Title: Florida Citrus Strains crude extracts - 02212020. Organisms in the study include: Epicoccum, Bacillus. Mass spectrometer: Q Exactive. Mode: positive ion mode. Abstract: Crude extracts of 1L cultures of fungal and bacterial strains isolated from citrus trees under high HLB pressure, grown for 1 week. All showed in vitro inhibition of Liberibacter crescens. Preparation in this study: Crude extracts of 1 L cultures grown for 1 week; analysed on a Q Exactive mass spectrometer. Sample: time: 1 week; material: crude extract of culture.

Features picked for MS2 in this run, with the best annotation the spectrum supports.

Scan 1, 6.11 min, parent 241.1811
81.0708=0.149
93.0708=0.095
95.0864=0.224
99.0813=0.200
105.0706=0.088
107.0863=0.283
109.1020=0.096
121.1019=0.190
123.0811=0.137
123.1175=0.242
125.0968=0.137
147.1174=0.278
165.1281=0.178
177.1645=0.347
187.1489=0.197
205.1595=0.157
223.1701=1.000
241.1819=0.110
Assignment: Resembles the [M+H]+ spectrum of FA 18:2;O (m/z 297.2424); the precursor differs by -C4H8. Likely C14H24O3, observed as [M+H]+. Reads as C4H8 fewer (shorter chain). The link is tentative.
Fragment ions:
- 241.1819 = precursor
- 223.1701 = C14H23O2+
- 205.1595 = C14H21O+
- 187.1489 = C14H19+
- 177.1645 = C13H21+
- 165.1281 = C11H17O+
- 147.1174 = C11H15+
- 125.0968 = C8H13O+
- 123.1175 = C9H15+
- 123.0811 = C8H11O+
- 121.1019 = C9H13+
- 109.1020 = C8H13+
- 107.0863 = C8H11+
- 105.0706 = C8H9+
- 99.0813 = C6H11O+
- 95.0864 = C7H11+
- 93.0708 = C7H9+
- 81.0708 = C6H9+

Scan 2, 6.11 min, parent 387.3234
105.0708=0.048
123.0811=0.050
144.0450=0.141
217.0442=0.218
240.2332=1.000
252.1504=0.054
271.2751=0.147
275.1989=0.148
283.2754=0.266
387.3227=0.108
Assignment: Tentative composition C21H43N2O4+. Estimated probability 0.87.
Fragment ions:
- 387.3227 = precursor
- 283.2754 = C17H35N2O+
- 275.1989 = C13H27N2O4+
- 271.2751 = C16H35N2O+
- 240.2332 = C15H30NO+
- 123.0811 = C8H11O+
- 105.0708 = C8H9+

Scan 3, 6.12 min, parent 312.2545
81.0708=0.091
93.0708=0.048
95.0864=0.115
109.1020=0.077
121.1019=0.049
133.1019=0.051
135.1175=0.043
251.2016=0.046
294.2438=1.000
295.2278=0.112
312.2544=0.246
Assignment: Composition C18H34NO3+; not identified further. Estimated probability 0.99.
Fragment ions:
- 312.2544 = precursor
- 295.2278 = C18H31O3+
- 294.2438 = C18H32NO2+
- 251.2016 = C16H27O2+
- 135.1175 = C10H15+
- 133.1019 = C10H13+
- 121.1019 = C9H13+
- 109.1020 = C8H13+
- 95.0864 = C7H11+
- 93.0708 = C7H9+
- 81.0708 = C6H9+

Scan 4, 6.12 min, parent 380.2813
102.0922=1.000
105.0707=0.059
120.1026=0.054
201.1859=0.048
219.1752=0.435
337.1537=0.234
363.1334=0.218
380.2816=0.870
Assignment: Composition C22H38NO4+; not identified further. Estimated probability 0.94.
Fragment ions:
- 380.2816 = precursor
- 219.1752 = C15H23O+
- 201.1859 = C12H25O2+
- 120.1026 = C5H14NO2+
- 105.0707 = C8H9+
- 102.0922 = C5H12NO+

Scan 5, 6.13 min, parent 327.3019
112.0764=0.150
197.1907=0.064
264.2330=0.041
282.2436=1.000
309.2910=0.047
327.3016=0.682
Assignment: Composition C19H39N2O2+; not identified further. Likely class: Fatty Acyls. Estimated probability 1.00.
Fragment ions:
- 327.3016 = precursor
- 309.2910 = C19H37N2O+
- 282.2436 = C17H32NO2+
- 264.2330 = C17H30NO+
- 197.1907 = C13H25O+
- 112.0764 = C6H10NO+

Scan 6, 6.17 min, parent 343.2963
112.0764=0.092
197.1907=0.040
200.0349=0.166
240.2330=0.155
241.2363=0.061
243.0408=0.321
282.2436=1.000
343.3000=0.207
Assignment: Composition C19H39N2O3+; not identified further. Estimated probability 1.00.
Fragment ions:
- 343.3000 = precursor
- 282.2436 = C17H32NO2+
- 240.2330 = C15H30NO+
- 197.1907 = C13H25O+
- 112.0764 = C6H10NO+

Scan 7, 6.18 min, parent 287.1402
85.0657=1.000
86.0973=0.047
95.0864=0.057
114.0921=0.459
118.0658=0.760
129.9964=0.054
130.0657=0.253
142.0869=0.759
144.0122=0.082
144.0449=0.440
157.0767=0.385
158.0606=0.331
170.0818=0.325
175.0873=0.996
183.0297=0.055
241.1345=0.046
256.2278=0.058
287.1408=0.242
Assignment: Likely formula C16H18N2O3 ([M+H]+, ion C16H19N2O3+). Likely class: Indoles and derivatives. Estimated probability 0.99.
Fragment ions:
- 287.1408 = precursor
- 241.1345 = C15H17N2O+
- 175.0873 = C10H11N2O+
- 170.0818 = C8H12NO3+
- 158.0606 = C10H8NO+
- 157.0767 = C10H9N2+
- 144.0449 = C9H6NO+
- 142.0869 = C7H12NO2+
- 130.0657 = C9H8N+
- 118.0658 = C8H8N+
- 114.0921 = C6H12NO+
- 95.0864 = C7H11+
- 86.0973 = C5H12N+
- 85.0657 = C5H9O+

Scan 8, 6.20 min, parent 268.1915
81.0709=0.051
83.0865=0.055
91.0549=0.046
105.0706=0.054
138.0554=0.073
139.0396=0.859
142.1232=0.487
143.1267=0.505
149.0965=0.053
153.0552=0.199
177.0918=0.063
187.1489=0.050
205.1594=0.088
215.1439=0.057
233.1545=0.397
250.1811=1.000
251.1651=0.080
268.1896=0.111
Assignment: Composition C15H26NO3+; not identified further. Estimated probability 1.00.
Fragment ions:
- 268.1896 = precursor
- 251.1651 = C15H23O3+
- 250.1811 = C15H24NO2+
- 233.1545 = C15H21O2+
- 215.1439 = C15H19O+
- 205.1594 = C14H21O+
- 187.1489 = C14H19+
- 153.0552 = C8H9O3+
- 149.0965 = C10H13O+
- 139.0396 = C7H7O3+
- 105.0706 = C8H9+
- 91.0549 = C7H7+
- 83.0865 = C6H11+
- 81.0709 = C6H9+

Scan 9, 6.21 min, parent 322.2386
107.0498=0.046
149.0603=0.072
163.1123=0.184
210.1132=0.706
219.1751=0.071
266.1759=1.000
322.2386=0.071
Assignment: Composition C19H32NO3+; not identified further. Estimated probability 0.97.
Fragment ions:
- 322.2386 = precursor
- 266.1759 = C15H24NO3+
- 219.1751 = C15H23O+
- 210.1132 = C11H16NO3+
- 163.1123 = C11H15O+
- 149.0603 = C9H9O2+
- 107.0498 = C7H7O+

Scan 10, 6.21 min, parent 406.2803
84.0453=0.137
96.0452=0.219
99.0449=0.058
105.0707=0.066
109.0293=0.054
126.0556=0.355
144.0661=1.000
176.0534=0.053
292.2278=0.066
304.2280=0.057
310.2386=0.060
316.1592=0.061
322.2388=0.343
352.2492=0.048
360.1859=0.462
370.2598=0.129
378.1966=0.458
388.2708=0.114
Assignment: Likely formula C20H39NO7 ([M+H]+, ion C20H40NO7+). Estimated probability 0.94.
Possible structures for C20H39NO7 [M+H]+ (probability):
- CCCCCCCCCCCC(O)CC(=O)NC(C=O)C(O)C(O)C(O)CO, p=0.15
- CCCCCCCCCCCC(O)CC(=O)NC1C(O)OC(CO)C(O)C1O (in silico), p=0.06
- CCCCCCCCCCCCC(O)C(=O)NC(C=O)C(O)C(O)C(O)CO, p=0.04
- none of these, p=0.75
Fragment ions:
- 388.2708 = C20H38NO6+
- 370.2598 = C20H36NO5+
- 352.2492 = C20H34NO4+
- 322.2388 = C19H32NO3+
- 310.2386 = C18H32NO3+
- 304.2280 = C19H30NO2+
- 292.2278 = C18H30NO2+
- 144.0661 = C6H10NO3+
- 126.0556 = C6H8NO2+
- 109.0293 = C6H5O2+
- 105.0707 = C8H9+
- 99.0449 = C5H7O2+
- 96.0452 = C5H6NO+
- 84.0453 = C4H6NO+

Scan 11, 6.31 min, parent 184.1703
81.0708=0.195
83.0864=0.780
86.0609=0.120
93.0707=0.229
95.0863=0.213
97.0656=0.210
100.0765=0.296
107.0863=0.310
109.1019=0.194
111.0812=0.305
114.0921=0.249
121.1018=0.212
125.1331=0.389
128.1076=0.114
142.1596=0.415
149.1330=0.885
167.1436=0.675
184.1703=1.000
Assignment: Composition C11H22NO+; not identified further. Estimated probability 1.00.
Possible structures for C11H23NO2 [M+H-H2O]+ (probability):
- 3-hydroxyundecanamide, CCCCCCCCC(O)CC(N)=O, p=0.05
- none of these, p=0.95
Fragment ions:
- 184.1703 = precursor
- 167.1436 = C11H19O+
- 149.1330 = C11H17+
- 142.1596 = C9H20N+
- 128.1076 = C7H14NO+
- 125.1331 = C9H17+
- 121.1018 = C9H13+
- 114.0921 = C6H12NO+
- 111.0812 = C7H11O+
- 109.1019 = C8H13+
- 107.0863 = C8H11+
- 100.0765 = C5H10NO+
- 97.0656 = C6H9O+
- 95.0863 = C7H11+
- 93.0707 = C7H9+
- 86.0609 = C4H8NO+
- 83.0864 = C6H11+
- 81.0708 = C6H9+

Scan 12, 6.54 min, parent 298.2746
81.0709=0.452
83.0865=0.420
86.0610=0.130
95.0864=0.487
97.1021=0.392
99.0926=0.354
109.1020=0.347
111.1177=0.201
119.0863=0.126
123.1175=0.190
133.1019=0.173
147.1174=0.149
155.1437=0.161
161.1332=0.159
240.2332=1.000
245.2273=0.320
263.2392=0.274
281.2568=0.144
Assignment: Composition C18H36NO2+; not identified further. Likely class: Fatty Acyls. Estimated probability 1.00.
Possible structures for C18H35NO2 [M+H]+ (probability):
- CCCCCCCCCC(=O)CCCCCCCC(N)=O (in silico), p=0.17
- 8-(3-octyloxiran-2-yl)octanamide, CCCCCCCCC1OC1CCCCCCCC(N)=O, p=0.04
- none of these, p=0.79
Fragment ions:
- 263.2392 = C18H31O+
- 245.2273 = C18H29+
- 240.2332 = C15H30NO+
- 161.1332 = C12H17+
- 155.1437 = C10H19O+
- 147.1174 = C11H15+
- 133.1019 = C10H13+
- 123.1175 = C9H15+
- 119.0863 = C9H11+
- 111.1177 = C8H15+
- 109.1020 = C8H13+
- 97.1021 = C7H13+
- 95.0864 = C7H11+
- 86.0610 = C4H8NO+
- 83.0865 = C6H11+
- 81.0709 = C6H9+

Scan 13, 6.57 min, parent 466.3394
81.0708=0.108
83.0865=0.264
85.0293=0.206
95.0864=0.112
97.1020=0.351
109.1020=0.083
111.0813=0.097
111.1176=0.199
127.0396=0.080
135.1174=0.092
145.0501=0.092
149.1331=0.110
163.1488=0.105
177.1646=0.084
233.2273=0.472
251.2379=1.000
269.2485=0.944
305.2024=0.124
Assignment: Likely formula C23H44O8 ([M+NH4]+, ion C23H48NO8+). Estimated probability 0.98.
Fragment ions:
- 269.2485 = C17H33O2+
- 251.2379 = C17H31O+
- 233.2273 = C17H29+
- 177.1646 = C13H21+
- 163.1488 = C12H19+
- 149.1331 = C11H17+
- 145.0501 = C6H9O4+
- 135.1174 = C10H15+
- 127.0396 = C6H7O3+
- 111.1176 = C8H15+
- 111.0813 = C7H11O+
- 109.1020 = C8H13+
- 97.1020 = C7H13+
- 95.0864 = C7H11+
- 85.0293 = C4H5O2+
- 83.0865 = C6H11+
- 81.0708 = C6H9+

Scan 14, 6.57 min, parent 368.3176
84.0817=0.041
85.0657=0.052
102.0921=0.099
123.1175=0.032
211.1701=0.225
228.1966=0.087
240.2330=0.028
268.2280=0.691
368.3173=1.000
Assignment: Likely formula C22H41NO3 ([M+H]+, ion C22H42NO3+). Estimated probability 0.95.
Possible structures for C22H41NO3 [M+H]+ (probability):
- C=CCCCCCCCCC(=O)OCCN1C(C)(C)CC(O)CC1(C)C (in silico), p=0.20
- none of these, p=0.80
Fragment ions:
- 368.3173 = precursor
- 268.2280 = C16H30NO2+
- 240.2330 = C15H30NO+
- 228.1966 = C13H26NO2+
- 211.1701 = C13H23O2+
- 123.1175 = C9H15+
- 102.0921 = C5H12NO+
- 85.0657 = C5H9O+
- 84.0817 = C5H10N+

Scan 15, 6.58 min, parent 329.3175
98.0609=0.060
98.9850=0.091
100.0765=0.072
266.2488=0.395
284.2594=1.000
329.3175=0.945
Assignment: Likely formula C19H40N2O2 ([M+H]+, ion C19H41N2O2+). Likely class: Fatty Acyls. Estimated probability 0.84.
Fragment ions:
- 329.3175 = precursor
- 284.2594 = C17H34NO2+
- 266.2488 = C17H32NO+
- 100.0765 = C5H10NO+
- 98.0609 = C5H8NO+

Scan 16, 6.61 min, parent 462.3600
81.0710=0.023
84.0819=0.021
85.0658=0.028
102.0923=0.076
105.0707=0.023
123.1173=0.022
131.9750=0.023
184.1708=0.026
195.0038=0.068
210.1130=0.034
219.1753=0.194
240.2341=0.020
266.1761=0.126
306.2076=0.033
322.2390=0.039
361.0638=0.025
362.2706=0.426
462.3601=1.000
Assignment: Likely formula C28H47NO4 ([M+H]+, ion C28H48NO4+). Estimated probability 0.95.
Possible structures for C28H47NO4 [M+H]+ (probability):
- CC(C)(C)c1cc(CCC(=O)OCCN2C(C)(C)CC(O)CC2(C)C)cc(C(C)(C)C)c1O (in silico), p=0.18
- CC(C)(C)c1cc(CCC(=O)OC2CC(C)(C)N(CCO)C(C)(C)C2)cc(C(C)(C)C)c1O, p=0.06
- CCCCc1cc(CCC(=O)OCCN2C(C)(C)CC(O)CC2(C)C)cc(CCCC)c1O, p=0.05
- none of these, p=0.71
Fragment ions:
- 462.3601 = precursor
- 362.2706 = C22H36NO3+
- 322.2390 = C19H32NO3+
- 306.2076 = C18H28NO3+
- 266.1761 = C15H24NO3+
- 240.2341 = C15H30NO+
- 219.1753 = C15H23O+
- 210.1130 = C11H16NO3+
- 184.1708 = C11H22NO+
- 123.1173 = C9H15+
- 105.0707 = C8H9+
- 102.0923 = C5H12NO+
- 85.0658 = C5H9O+
- 84.0819 = C5H10N+
- 81.0710 = C6H9+

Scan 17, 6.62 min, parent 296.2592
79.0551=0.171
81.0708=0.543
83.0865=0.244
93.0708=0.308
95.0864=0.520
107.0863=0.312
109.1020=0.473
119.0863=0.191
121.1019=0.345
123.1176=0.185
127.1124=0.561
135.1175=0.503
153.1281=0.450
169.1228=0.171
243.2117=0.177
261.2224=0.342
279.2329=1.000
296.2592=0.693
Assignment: Composition C18H34NO2+; not identified further. Likely class: Fatty Acyls. Estimated probability 1.00.
Fragment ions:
- 296.2592 = precursor
- 279.2329 = C18H31O2+
- 261.2224 = C18H29O+
- 243.2117 = C18H27+
- 169.1228 = C10H17O2+
- 153.1281 = C10H17O+
- 135.1175 = C10H15+
- 127.1124 = C8H15O+
- 123.1176 = C9H15+
- 121.1019 = C9H13+
- 119.0863 = C9H11+
- 109.1020 = C8H13+
- 107.0863 = C8H11+
- 95.0864 = C7H11+
- 93.0708 = C7H9+
- 83.0865 = C6H11+
- 81.0708 = C6H9+
- 79.0551 = C6H7+

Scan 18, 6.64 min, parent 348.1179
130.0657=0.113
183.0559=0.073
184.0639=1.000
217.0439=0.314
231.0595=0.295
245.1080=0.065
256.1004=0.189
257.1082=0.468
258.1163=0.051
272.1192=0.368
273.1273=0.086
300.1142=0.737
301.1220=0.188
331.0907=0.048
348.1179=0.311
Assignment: Likely formula C20H17N3OS ([M+H]+, ion C20H18N3OS+). Likely class: Indoles and derivatives. Estimated probability 0.93.
Fragment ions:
- 348.1179 = precursor
- 331.0907 = C20H15N2OS+
- 301.1220 = C19H15N3O+•
- 300.1142 = C19H14N3O+
- 272.1192 = C18H14N3+
- 257.1082 = C18H13N2+
- 256.1004 = C18H12N2+•
- 245.1080 = C17H13N2+
- 231.0595 = C12H11N2OS+
- 217.0439 = C11H9N2OS+
- 184.0639 = C11H8N2O+•
- 183.0559 = C11H7N2O+
- 130.0657 = C9H8N+

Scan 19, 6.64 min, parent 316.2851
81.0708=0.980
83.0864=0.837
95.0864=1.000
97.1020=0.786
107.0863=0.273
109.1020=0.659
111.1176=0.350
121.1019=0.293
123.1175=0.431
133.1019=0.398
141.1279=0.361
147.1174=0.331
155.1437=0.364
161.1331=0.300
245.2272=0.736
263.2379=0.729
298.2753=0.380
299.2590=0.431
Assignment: Composition C18H38NO3+; not identified further. Estimated probability 1.00.
Fragment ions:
- 299.2590 = C18H35O3+
- 298.2753 = C18H36NO2+
- 263.2379 = C18H31O+
- 245.2272 = C18H29+
- 161.1331 = C12H17+
- 155.1437 = C10H19O+
- 147.1174 = C11H15+
- 141.1279 = C9H17O+
- 133.1019 = C10H13+
- 123.1175 = C9H15+
- 121.1019 = C9H13+
- 111.1176 = C8H15+
- 109.1020 = C8H13+
- 107.0863 = C8H11+
- 97.1020 = C7H13+
- 95.0864 = C7H11+
- 83.0864 = C6H11+
- 81.0708 = C6H9+

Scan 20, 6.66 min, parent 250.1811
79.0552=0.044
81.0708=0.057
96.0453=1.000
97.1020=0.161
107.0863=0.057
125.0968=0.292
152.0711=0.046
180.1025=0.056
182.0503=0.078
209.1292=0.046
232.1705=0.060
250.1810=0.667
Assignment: Likely formula C15H23NO2 ([M+H]+, ion C15H24NO2+). Likely class: Organooxygen compounds. Estimated probability 0.71.
Possible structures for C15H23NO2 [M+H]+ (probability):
- 1-(2,3-dihydro-1H-pyrrol-1-yl)-2-methyldec-8-ene-1,3-dione, CC=CCCCCC(=O)C(C)C(=O)N1C=CCC1, p=0.51
- none of these, p=0.49
Fragment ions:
- 250.1810 = precursor
- 232.1705 = C15H22NO+
- 180.1025 = C10H14NO2+
- 152.0711 = C8H10NO2+
- 125.0968 = C8H13O+
- 107.0863 = C8H11+
- 97.1020 = C7H13+
- 96.0453 = C5H6NO+
- 81.0708 = C6H9+
- 79.0552 = C6H7+

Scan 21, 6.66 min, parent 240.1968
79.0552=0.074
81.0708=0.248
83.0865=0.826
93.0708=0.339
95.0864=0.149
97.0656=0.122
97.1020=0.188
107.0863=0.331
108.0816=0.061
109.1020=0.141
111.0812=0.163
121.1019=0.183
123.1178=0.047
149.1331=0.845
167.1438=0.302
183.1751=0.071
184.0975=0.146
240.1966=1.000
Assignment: Composition C14H26NO2+; not identified further. Estimated probability 0.92.
Fragment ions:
- 240.1966 = precursor
- 183.1751 = C12H23O+
- 167.1438 = C11H19O+
- 149.1331 = C11H17+
- 123.1178 = C9H15+
- 121.1019 = C9H13+
- 111.0812 = C7H11O+
- 109.1020 = C8H13+
- 108.0816 = C7H10N+
- 107.0863 = C8H11+
- 97.1020 = C7H13+
- 97.0656 = C6H9O+
- 95.0864 = C7H11+
- 93.0708 = C7H9+
- 83.0865 = C6H11+
- 81.0708 = C6H9+
- 79.0552 = C6H7+

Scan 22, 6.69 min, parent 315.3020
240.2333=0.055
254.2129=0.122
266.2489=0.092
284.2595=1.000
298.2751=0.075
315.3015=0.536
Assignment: Likely formula C18H38N2O2 ([M+H]+, ion C18H39N2O2+). Estimated probability 0.77.
Fragment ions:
- 315.3015 = precursor
- 298.2751 = C18H36NO2+
- 284.2595 = C17H34NO2+
- 266.2489 = C17H32NO+
- 240.2333 = C15H30NO+

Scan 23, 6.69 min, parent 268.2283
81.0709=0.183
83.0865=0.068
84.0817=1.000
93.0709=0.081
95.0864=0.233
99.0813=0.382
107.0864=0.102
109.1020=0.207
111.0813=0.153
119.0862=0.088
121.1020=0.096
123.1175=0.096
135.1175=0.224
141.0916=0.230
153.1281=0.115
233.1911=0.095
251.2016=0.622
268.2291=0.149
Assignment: Composition C16H30NO2+; not identified further. Estimated probability 0.99.
Fragment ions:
- 268.2291 = precursor
- 251.2016 = C16H27O2+
- 233.1911 = C16H25O+
- 153.1281 = C10H17O+
- 141.0916 = C8H13O2+
- 135.1175 = C10H15+
- 123.1175 = C9H15+
- 121.1020 = C9H13+
- 119.0862 = C9H11+
- 111.0813 = C7H11O+
- 109.1020 = C8H13+
- 107.0864 = C8H11+
- 99.0813 = C6H11O+
- 95.0864 = C7H11+
- 93.0709 = C7H9+
- 84.0817 = C5H10N+
- 83.0865 = C6H11+
- 81.0709 = C6H9+

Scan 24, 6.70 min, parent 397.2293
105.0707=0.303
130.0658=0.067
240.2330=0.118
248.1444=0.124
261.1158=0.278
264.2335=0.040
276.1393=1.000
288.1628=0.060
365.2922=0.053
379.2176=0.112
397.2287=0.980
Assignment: Likely formula C27H28N2O ([M+H]+, ion C27H29N2O+). Estimated probability 0.82.
Possible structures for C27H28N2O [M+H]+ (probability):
- CN(C)c1ccc(C2C3=C(CC(C)(C)CC3=O)Nc3ccc4ccccc4c32)cc1, p=0.20
- CN(C)c1ccc(C2C3=C(CC(C)(C)CC3=O)Nc3c2ccc2ccccc32)cc1, p=0.07
- CN(C)c1ccc(C2Nc3ccc4ccccc4c3C3=C2C(=O)CC(C)(C)C3)cc1, p=0.04
- none of these, p=0.69
Fragment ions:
- 397.2287 = precursor
- 379.2176 = C27H27N2+
- 276.1393 = C19H18NO+
- 261.1158 = C18H15NO+•
- 248.1444 = C18H18N+
- 130.0658 = C9H8N+
- 105.0707 = C8H9+

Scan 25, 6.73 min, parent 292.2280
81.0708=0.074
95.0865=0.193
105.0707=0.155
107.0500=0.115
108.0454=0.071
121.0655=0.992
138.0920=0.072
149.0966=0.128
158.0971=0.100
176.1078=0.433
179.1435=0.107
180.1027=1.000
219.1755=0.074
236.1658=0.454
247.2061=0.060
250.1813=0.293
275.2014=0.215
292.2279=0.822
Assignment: Composition C18H30NO2+; not identified further. Estimated probability 0.99.
Fragment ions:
- 292.2279 = precursor
- 275.2014 = C18H27O2+
- 250.1813 = C15H24NO2+
- 247.2061 = C17H27O+
- 236.1658 = C14H22NO2+
- 219.1755 = C15H23O+
- 180.1027 = C10H14NO2+
- 179.1435 = C12H19O+
- 176.1078 = C11H14NO+
- 158.0971 = C11H12N+
- 149.0966 = C10H13O+
- 138.0920 = C8H12NO+
- 121.0655 = C8H9O+
- 108.0454 = C6H6NO+
- 107.0500 = C7H7O+
- 105.0707 = C8H9+
- 95.0865 = C7H11+
- 81.0708 = C6H9+

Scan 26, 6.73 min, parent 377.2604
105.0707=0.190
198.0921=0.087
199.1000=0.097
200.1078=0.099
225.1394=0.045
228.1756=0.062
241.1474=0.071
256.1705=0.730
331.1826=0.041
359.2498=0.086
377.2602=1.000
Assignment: Likely formula C25H32N2O ([M+H]+, ion C25H33N2O+). Estimated probability 0.91.
Fragment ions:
- 377.2602 = precursor
- 359.2498 = C25H31N2+
- 256.1705 = C17H22NO+
- 228.1756 = C16H22N+
- 225.1394 = C15H17N2+
- 200.1078 = C13H14NO+
- 199.1000 = C13H13NO+•
- 198.0921 = C13H12NO+
- 105.0707 = C8H9+

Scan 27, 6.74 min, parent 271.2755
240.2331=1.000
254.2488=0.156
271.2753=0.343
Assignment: Likely formula C16H34N2O ([M+H]+, ion C16H35N2O+). Estimated probability 1.00.
Possible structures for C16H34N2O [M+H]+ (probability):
- N-[3-(methylamino)propyl]dodecanamide, CCCCCCCCCCCC(=O)NCCCNC, p=0.50
- none of these, p=0.50
Fragment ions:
- 271.2753 = precursor
- 254.2488 = C16H32NO+
- 240.2331 = C15H30NO+

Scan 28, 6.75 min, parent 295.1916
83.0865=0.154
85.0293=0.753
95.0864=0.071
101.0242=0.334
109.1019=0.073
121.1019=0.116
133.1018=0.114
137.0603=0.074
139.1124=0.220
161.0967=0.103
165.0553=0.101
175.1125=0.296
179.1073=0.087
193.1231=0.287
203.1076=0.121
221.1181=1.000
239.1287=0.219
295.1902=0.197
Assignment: Composition C17H27O4+; not identified further. Estimated probability 1.00.
Fragment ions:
- 295.1902 = precursor
- 239.1287 = C13H19O4+
- 221.1181 = C13H17O3+
- 193.1231 = C12H17O2+
- 179.1073 = C11H15O2+
- 175.1125 = C12H15O+
- 165.0553 = C9H9O3+
- 161.0967 = C11H13O+
- 139.1124 = C9H15O+
- 137.0603 = C8H9O2+
- 133.1018 = C10H13+
- 121.1019 = C9H13+
- 109.1019 = C8H13+
- 101.0242 = C4H5O3+
- 95.0864 = C7H11+
- 85.0293 = C4H5O2+
- 83.0865 = C6H11+

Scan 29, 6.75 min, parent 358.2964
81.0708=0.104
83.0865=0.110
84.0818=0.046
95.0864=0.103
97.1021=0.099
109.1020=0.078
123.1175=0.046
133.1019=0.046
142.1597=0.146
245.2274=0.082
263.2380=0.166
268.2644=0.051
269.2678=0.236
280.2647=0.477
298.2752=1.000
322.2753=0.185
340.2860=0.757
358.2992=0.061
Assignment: Level 4: C20H40NO4+.
Fragment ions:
- 358.2992 = precursor
- 340.2860 = C20H38NO3+
- 322.2753 = C20H36NO2+
- 298.2752 = C18H36NO2+
- 280.2647 = C18H34NO+
- 268.2644 = C17H34NO+
- 263.2380 = C18H31O+
- 245.2274 = C18H29+
- 142.1597 = C9H20N+
- 133.1019 = C10H13+
- 123.1175 = C9H15+
- 109.1020 = C8H13+
- 97.1021 = C7H13+
- 95.0864 = C7H11+
- 84.0818 = C5H10N+
- 83.0865 = C6H11+
- 81.0708 = C6H9+
